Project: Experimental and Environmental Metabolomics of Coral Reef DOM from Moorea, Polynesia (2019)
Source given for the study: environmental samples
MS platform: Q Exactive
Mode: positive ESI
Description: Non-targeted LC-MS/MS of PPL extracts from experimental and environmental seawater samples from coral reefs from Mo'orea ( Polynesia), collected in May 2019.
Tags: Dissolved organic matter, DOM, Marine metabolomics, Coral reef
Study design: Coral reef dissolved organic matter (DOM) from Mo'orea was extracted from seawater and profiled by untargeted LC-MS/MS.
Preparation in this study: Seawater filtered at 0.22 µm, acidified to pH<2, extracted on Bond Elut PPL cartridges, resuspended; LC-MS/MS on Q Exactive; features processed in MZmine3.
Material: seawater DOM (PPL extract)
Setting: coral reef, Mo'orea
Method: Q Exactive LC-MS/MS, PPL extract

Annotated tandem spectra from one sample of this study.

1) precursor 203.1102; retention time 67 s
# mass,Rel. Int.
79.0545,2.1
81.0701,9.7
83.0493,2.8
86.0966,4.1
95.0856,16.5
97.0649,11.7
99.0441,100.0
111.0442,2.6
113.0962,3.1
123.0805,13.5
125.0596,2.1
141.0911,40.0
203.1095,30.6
Tentative composition C10H19O2S+.
Peaks:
  81.0701 = C6H9+
  95.0856 = C7H11+
  97.0649 = C6H9O+
  99.0441 = C5H7O2+
  123.0805 = C8H11O+ (loss of C2H8OS)
  141.0911 = C8H13O2+ (loss of C2H6S)
  203.1095 = C10H19O2S+ (precursor)

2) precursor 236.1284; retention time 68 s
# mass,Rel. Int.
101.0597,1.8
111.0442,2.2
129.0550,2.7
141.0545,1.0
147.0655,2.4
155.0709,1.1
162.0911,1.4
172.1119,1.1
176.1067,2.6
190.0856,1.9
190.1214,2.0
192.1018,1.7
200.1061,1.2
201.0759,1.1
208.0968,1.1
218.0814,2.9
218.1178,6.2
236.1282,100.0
Composition C13H18NO3+; not identified further.
Peaks:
  101.0597 = C5H9O2+
  111.0442 = C6H7O2+
  129.0550 = C6H9O3+
  141.0545 = C7H9O3+ (loss of C6H9N)
  155.0709 = C8H11O3+ (loss of C5H7N)
  162.0911 = C10H12NO+ (loss of C3H6O2)
  172.1119 = C12H14N+ (loss of CH2O2 + H2O)
  176.1067 = C11H14NO+ (loss of C2H4O2)
  190.0856 = C11H12NO2+ (loss of C2H6O)
  192.1018 = C11H14NO2+ (loss of C2H4O)
  208.0968 = C11H14NO3+ (loss of C2H4)
  218.1178 = C13H16NO2+ (loss of H2O)
  236.1282 = C13H18NO3+ (precursor)

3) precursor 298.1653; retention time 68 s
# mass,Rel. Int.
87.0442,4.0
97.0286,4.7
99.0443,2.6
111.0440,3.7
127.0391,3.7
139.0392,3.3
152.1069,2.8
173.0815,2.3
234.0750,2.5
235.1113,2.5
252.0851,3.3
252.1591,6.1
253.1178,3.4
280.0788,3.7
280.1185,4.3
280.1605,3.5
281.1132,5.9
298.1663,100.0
Composition C15H24NO5+; not identified further. Another ion of the same compound would help confirm this.
Peaks:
  87.0442 = C4H7O2+
  97.0286 = C5H5O2+
  99.0443 = C5H7O2+
  111.0440 = C6H7O2+
  127.0391 = C6H7O3+
  139.0392 = C7H7O3+
  152.1069 = C9H14NO+
  173.0815 = C8H13O4+
  252.1591 = C14H22NO3+ (loss of CH2O2)
  298.1663 = C15H24NO5+ (precursor)

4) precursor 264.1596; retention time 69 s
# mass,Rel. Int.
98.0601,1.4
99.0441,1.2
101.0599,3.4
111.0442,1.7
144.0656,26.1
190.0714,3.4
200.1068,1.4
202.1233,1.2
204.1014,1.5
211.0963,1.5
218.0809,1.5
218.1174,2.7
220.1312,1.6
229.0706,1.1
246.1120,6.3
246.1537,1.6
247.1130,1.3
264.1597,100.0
Composition C15H22NO3+; not identified further.
Peaks:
  98.0601 = C5H8NO+
  99.0441 = C5H7O2+
  101.0599 = C5H9O2+
  111.0442 = C6H7O2+
  144.0656 = C6H10NO3+
  200.1068 = C13H14NO+ (loss of C2H8O2)
  202.1233 = C13H16NO+ (loss of C2H6O2)
  204.1014 = C12H14NO2+ (loss of C3H8O)
  218.1174 = C13H16NO2+ (loss of C2H6O)
  264.1597 = C15H22NO3+ (precursor)

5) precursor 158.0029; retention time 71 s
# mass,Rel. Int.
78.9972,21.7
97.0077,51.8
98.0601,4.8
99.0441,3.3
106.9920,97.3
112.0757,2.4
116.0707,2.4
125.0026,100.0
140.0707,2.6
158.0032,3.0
Unassigned.
